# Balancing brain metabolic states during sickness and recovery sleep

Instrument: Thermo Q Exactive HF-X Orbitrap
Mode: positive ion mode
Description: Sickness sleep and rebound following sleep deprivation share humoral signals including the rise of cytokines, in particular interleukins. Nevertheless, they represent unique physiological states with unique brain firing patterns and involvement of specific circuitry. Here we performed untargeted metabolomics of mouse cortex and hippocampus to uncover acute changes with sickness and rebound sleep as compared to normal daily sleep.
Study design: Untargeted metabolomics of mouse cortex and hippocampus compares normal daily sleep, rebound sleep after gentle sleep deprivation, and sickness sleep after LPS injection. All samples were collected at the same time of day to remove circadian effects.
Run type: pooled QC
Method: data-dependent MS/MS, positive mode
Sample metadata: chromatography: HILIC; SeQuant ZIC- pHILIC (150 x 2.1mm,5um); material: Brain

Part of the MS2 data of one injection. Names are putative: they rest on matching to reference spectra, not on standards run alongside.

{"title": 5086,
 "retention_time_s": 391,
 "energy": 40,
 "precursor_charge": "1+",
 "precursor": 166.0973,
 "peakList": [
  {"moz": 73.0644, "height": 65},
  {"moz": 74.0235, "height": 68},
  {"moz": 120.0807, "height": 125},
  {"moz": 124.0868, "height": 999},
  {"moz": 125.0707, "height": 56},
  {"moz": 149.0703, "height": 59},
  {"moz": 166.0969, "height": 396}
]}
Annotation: Ion formula C8H12N3O+; adduct and structure open.
Peaks:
73.0644: C4H9O+ (C4H3N3 lost)
124.0868: C6H10N3+ (C2H2O lost)
125.0707: C6H9N2O+ (C2H3N lost)
149.0703: C8H9N2O+ (NH3 lost)
166.0969: precursor

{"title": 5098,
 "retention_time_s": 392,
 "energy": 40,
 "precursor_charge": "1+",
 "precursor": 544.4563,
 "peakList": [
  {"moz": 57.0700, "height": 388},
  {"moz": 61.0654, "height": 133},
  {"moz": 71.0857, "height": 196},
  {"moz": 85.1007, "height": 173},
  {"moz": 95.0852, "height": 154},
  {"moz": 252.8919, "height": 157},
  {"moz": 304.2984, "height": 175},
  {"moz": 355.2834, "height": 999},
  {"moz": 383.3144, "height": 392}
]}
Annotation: Ion C31H62NO6+, likely [M+NH4]+ of C31H58O6; structure open. Class: Glycerolipids.
Peaks:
57.0700: C4H9+
61.0654: C3H9O+
71.0857: C5H11+
85.1007: C6H13+
95.0852: C7H11+
355.2834: C21H39O4+
383.3144: C23H43O4+

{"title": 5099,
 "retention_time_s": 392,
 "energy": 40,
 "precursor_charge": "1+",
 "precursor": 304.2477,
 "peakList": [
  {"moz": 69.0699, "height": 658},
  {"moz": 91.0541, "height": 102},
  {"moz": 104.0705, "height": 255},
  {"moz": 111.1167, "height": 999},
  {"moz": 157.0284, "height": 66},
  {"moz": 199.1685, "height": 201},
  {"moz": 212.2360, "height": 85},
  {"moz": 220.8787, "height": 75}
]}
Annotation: Ion formula C16H34NO4+; adduct and structure open. Class: Carboxylic acids and derivatives.
Peaks:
69.0699: C5H9+
91.0541: C7H7+
111.1167: C8H15+
199.1685: C12H23O2+

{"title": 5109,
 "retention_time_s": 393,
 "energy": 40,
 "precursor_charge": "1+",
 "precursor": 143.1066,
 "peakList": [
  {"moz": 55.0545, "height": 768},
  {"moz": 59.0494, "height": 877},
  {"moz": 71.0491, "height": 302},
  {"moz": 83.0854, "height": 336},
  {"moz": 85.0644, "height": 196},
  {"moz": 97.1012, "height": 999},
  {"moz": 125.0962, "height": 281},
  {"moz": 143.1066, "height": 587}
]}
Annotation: Ion C8H15O2+, likely [M+H]+ of C8H14O2; structure open.
Peaks:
55.0545: C4H7+ (C4H8O2 lost)
59.0494: C3H7O+ (C5H8O lost)
71.0491: C4H7O+ (C4H8O lost)
83.0854: C6H11+ (C2H4O2 lost)
85.0644: C5H9O+ (C3H6O lost)
97.1012: C7H13+ (CH2O2 lost)
125.0962: C8H13O+ (H2O lost)
143.1066: precursor

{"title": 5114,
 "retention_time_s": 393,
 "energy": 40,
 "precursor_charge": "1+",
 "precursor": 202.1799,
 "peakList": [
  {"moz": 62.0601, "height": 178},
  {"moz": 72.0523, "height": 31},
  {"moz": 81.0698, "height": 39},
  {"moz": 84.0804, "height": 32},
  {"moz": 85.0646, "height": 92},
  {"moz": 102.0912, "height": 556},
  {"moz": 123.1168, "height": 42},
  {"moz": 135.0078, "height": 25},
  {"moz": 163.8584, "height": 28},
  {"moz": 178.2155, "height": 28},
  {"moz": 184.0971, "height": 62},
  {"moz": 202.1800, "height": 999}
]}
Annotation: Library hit: 4-Hydroxy-1-(2-hydroxyethyl)-2,2,6,6-tetramethylpiperidine; C11H23NO2; [M+H]+; CC1(C)CC(O)CC(C)(C)N1CCO.
Peaks:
62.0601: C2H8NO+
81.0698: C6H9+
84.0804: C5H10N+ tetrahydropyridinium (piperidine type)
85.0646: C5H9O+
102.0912: C5H12NO+
123.1168: C9H15+ (C2H9NO2 lost)
202.1800: precursor

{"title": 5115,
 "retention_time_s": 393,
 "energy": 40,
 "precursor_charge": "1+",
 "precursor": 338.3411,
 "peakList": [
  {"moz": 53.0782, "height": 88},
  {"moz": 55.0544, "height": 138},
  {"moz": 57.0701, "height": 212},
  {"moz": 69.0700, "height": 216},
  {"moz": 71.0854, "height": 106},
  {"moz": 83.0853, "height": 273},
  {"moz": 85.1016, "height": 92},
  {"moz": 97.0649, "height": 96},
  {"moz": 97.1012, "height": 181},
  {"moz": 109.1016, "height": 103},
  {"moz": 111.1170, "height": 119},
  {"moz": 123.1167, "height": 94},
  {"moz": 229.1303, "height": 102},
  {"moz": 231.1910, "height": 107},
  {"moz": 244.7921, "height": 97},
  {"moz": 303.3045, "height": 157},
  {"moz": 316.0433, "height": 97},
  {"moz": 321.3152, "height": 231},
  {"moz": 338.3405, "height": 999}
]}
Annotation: Ion formula C22H44NO+; adduct and structure open.
Peaks:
55.0544: C4H7+
57.0701: C4H9+
69.0700: C5H9+
71.0854: C5H11+
83.0853: C6H11+
85.1016: C6H13+
97.0649: C6H9O+
97.1012: C7H13+
109.1016: C8H13+
111.1170: C8H15+
123.1167: C9H15+
303.3045: C22H39+ (H2O + NH3 lost)
321.3152: C22H41O+ (NH3 lost)
338.3405: precursor

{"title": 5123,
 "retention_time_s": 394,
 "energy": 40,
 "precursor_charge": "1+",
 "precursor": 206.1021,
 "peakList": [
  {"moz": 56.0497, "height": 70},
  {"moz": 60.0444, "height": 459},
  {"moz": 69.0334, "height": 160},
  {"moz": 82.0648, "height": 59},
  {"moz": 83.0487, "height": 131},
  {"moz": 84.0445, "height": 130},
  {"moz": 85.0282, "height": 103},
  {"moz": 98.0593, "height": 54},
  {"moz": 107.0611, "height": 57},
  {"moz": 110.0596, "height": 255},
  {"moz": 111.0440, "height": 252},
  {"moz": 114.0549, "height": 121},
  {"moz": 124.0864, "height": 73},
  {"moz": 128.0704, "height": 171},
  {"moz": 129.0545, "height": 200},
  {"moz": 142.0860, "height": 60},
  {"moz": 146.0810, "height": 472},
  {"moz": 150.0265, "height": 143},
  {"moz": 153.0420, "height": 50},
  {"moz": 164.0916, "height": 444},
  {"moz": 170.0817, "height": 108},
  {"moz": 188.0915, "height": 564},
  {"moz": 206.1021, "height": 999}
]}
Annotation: Ion C8H16NO5+, likely [M+H]+ of C8H15NO5; structure open. Class: Organooxygen compounds.
Chance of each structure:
1-Deoxy-N-acetylglucosamine, CC(=O)NC1COC(CO)C(O)C1O as [M+H]+ 0.24
N-(1,3,4,5,6-pentahydroxyhexan-2-yl)acetamide, CC(=O)NC(CO)C(O)C(O)C(O)CO as [M+H-H2O]+ 0.08
CC(=O)NC1C(O)COC(CO)C1O as [M+H]+ 0.07
CC(=O)NCC1OC(CO)C(O)C1O as [M+H]+ 0.06
CC(=O)NC1COC(C(O)CO)C1O as [M+H]+ 0.05
none of these 0.50
Peaks:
56.0497: C3H6N+
60.0444: C2H6NO+
69.0334: C4H5O+
82.0648: C5H8N+
83.0487: C5H7O+
84.0445: C4H6NO+
85.0282: C4H5O2+
98.0593: C5H8NO+
110.0596: C6H8NO+ (C2H8O4 lost)
111.0440: C6H7O2+ (C2H9NO3 lost)
114.0549: C5H8NO2+ (C3H8O3 lost)
128.0704: C6H10NO2+ (C2H6O3 lost)
129.0545: C6H9O3+ (C2H7NO2 lost)
142.0860: C7H12NO2+ (CH2O2 + H2O lost)
146.0810: C6H12NO3+ (C2H4O2 lost)
164.0916: C6H14NO4+ (C2H2O lost)
170.0817: C8H12NO3+ (2 H2O lost)
188.0915: C8H14NO4+ (H2O lost)
206.1021: precursor

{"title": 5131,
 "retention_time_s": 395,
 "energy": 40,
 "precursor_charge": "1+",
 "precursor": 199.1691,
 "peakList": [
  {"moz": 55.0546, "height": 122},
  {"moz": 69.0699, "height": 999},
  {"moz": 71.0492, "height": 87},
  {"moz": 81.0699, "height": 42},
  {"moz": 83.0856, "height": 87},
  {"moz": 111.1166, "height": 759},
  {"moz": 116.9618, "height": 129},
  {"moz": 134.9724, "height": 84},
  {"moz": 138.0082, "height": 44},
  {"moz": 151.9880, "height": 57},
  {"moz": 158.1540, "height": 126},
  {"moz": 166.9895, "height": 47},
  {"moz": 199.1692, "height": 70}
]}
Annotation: Ion formula C12H23O2+; adduct and structure open.
Peaks:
55.0546: C4H7+
69.0699: C5H9+
71.0492: C4H7O+
81.0699: C6H9+
83.0856: C6H11+
111.1166: C8H15+ (C4H8O2 lost)
199.1692: precursor

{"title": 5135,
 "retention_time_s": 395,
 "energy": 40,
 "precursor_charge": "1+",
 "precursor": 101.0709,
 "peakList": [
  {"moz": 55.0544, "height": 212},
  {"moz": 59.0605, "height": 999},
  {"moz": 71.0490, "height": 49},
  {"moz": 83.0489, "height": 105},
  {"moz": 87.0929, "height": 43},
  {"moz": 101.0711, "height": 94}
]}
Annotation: Ion C4H9N2O+, likely [M+H]+ of C4H8N2O; structure open.
Peaks:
59.0605: C2H7N2+ (C2H2O lost)
101.0711: precursor

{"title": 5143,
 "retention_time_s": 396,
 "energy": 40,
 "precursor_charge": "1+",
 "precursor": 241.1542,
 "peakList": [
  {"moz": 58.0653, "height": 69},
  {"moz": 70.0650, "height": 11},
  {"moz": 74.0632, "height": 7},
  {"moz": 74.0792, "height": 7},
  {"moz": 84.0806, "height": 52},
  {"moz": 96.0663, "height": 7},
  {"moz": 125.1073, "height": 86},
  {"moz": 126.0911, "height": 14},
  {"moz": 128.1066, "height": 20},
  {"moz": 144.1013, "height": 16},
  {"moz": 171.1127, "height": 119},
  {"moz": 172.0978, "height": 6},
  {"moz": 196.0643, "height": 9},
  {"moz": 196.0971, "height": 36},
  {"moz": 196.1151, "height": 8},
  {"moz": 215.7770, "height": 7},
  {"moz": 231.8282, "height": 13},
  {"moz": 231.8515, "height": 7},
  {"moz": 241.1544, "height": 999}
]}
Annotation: Best ion formula, uncertain: C12H21N2O3+.
Peaks:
58.0653: C3H8N+
70.0650: C4H8N+
84.0806: C5H10N+
125.1073: C7H13N2+
126.0911: C7H12NO+
128.1066: C7H14NO+
144.1013: C7H14NO2+ (C5H7NO lost)
171.1127: C8H15N2O2+ (C4H6O lost)
196.0971: C10H14NO3+ (C2H7N lost)
241.1544: precursor

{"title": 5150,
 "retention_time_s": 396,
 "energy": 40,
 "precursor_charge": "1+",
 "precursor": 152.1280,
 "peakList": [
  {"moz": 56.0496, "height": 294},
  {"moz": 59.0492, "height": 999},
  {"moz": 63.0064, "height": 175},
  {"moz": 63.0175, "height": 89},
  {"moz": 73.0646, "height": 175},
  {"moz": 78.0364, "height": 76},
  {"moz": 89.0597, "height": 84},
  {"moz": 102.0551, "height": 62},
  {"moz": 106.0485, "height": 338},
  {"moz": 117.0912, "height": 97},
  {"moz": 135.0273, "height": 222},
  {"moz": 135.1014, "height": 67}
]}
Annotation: Ion formula C6H18NO3+; adduct and structure open. Class: Organooxygen compounds.
Peaks:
59.0492: C3H7O+ (C3H11NO2 lost)
73.0646: C4H9O+ (C2H9NO2 lost)
89.0597: C4H9O2+ (C2H9NO lost)
117.0912: C6H13O2+ (H2O + NH3 lost)
135.1014: C6H15O3+ (NH3 lost)

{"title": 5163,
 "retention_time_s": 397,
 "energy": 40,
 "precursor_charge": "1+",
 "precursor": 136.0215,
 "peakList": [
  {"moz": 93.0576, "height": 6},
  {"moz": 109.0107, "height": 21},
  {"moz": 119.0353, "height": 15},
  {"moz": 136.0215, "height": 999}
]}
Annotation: Ion formula C7H6NS+; adduct and structure open.
Peaks:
109.0107: C6H5S+ (HCN lost)
136.0215: precursor
